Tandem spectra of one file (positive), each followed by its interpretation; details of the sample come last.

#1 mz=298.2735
    mz[89.0589] = 4
    mz[95.0859] = 4
    mz[103.0751] = 7 [C5H11O2+]
    mz[109.1052] = 5
    mz[111.1175] = 4
    mz[137.1335] = 4
    mz[167.1400] = 2
    mz[221.2211] = 3
    mz[239.2349] = 33 [C16H31O+ (loss of C2H5NO)]
    mz[240.2177] = 3
    mz[257.2471] = 100 [C16H33O2+ (loss of C2H3N)]
    mz[258.2508] = 13
    mz[275.2603] = 10
    mz[276.2484] = 2
ID: The ion is C18H36NO2+. Confidence 0.95. Elutes at 7.6 min.

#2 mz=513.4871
    mz[95.0838] = 7 [C7H11+]
    mz[97.1032] = 5
    mz[109.1024] = 7 [C8H13+]
    mz[123.1192] = 4
    mz[151.1524] = 3
    mz[165.1681] = 4
    mz[221.2164] = 4
    mz[239.1714] = 2
    mz[239.2367] = 100 [C16H31O+]
    mz[240.2450] = 13
    mz[257.2476] = 61 [C16H33O2+]
    mz[258.1789] = 3
    mz[258.2507] = 7
    mz[259.2537] = 2
    mz[275.2577] = 11 [C16H35O3+]
    mz[276.2644] = 3
    mz[301.2109] = 7
ID: The ion is C32H65O4+. Confidence 0.96. Elutes at 7.7 min.

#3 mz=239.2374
    mz[81.0595] = 12
    mz[81.0705] = 27 [C6H9+]
    mz[83.0865] = 31 [C6H11+]
    mz[85.1001] = 32 [C6H13+]
    mz[93.0711] = 8 [C7H9+]
    mz[95.0869] = 100 [C7H11+]
    mz[96.0929] = 5
    mz[97.0846] = 9
    mz[97.1031] = 29
    mz[99.1173] = 10 [C7H15+]
    mz[101.9587] = 6
    mz[109.1049] = 28
    mz[110.1098] = 7
    mz[111.1072] = 9
    mz[123.1174] = 23 [C9H15+]
    mz[124.1132] = 4
    mz[125.1270] = 5
    mz[126.1213] = 4
    mz[137.1384] = 10
    mz[151.1472] = 11 [C11H19+ (loss of C5H12O)]
    mz[165.1661] = 10
    mz[171.1750] = 5 [C11H23O+ (loss of C5H8)]
    mz[179.1735] = 7
    mz[221.2197] = 7
    mz[239.2345] = 34 [precursor]
ID: The ion is C16H31O+. Likely class: Fatty Acyls. Confidence 1.00. Elutes at 7.6 min.

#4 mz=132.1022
    mz[86.0868] = 9
    mz[86.0980] = 26 [C5H12N+ (loss of CH2O2)]
    mz[121.9682] = 8
    mz[132.1023] = 100 [precursor]
ID: Likely formula C6H13NO2 ([M+H]+, ion C6H14NO2+). Confidence 0.96. Elutes at 8.1 min.
Chance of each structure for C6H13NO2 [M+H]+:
- Isoleucine, CCC(C)C(N)C(=O)O, p=0.34
- Leucine, CC(C)CC(N)C(=O)O, p=0.05
- none of these, p=0.61

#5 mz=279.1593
    mz[107.0671] = 3
    mz[149.0244] = 100 [C8H5O3+]
    mz[150.0249] = 10
    mz[167.0303] = 6
    mz[180.9138] = 3
    mz[205.0415] = 2
    mz[205.0872] = 21 [C12H13O3+ (loss of C4H10O)]
    mz[279.1582] = 4 [precursor]
ID: Likely formula C16H22O4 ([M+H]+, ion C16H23O4+). Likely class: Benzene and substituted derivatives. Confidence 1.00. Elutes at 6.3 min.

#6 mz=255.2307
    mz[85.1015] = 29 [C6H13+]
    mz[97.0661] = 21 [C6H9O+]
    mz[102.1195] = 28
    mz[113.1005] = 12
    mz[123.1141] = 29
    mz[129.0913] = 13 [C7H13O2+]
    mz[143.1051] = 5 [C8H15O2+]
    mz[153.1301] = 24
    mz[163.1447] = 15
    mz[167.1409] = 20 [C11H19O+ (loss of C5H12O)]
    mz[171.1752] = 18 [C11H23O+ (loss of C5H8O)]
    mz[195.1683] = 11
    mz[207.0996] = 22
    mz[219.2084] = 60 [C16H27+ (loss of 2 H2O)]
    mz[220.2105] = 17
    mz[233.9650] = 10
    mz[237.1465] = 25
    mz[237.2209] = 100 [C16H29O+ (loss of H2O)]
    mz[238.2096] = 22
    mz[239.1097] = 19
    mz[255.2313] = 37 [precursor]
ID: Likely formula C16H30O2 ([M+H]+, ion C16H31O2+). Confidence 0.91. Elutes at 5.8 min.
Chance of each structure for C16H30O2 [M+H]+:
- 9-octyloxonan-2-one, CCCCCCCCC1CCCCCCC(=O)O1, p=0.05
- 10-heptyloxecan-2-one, CCCCCCCC1CCCCCCCC(=O)O1, p=0.05
- none of these, p=0.90

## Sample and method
Sample origin: Staphylococcus hominis
MS platform: maXis
Material: bacterial culture supernatant extract
Setting: healthy human skin isolate
Extract: methanol
Medium: Tryptic Soy Broth
Study: Staphylococcus healthy skin isolates
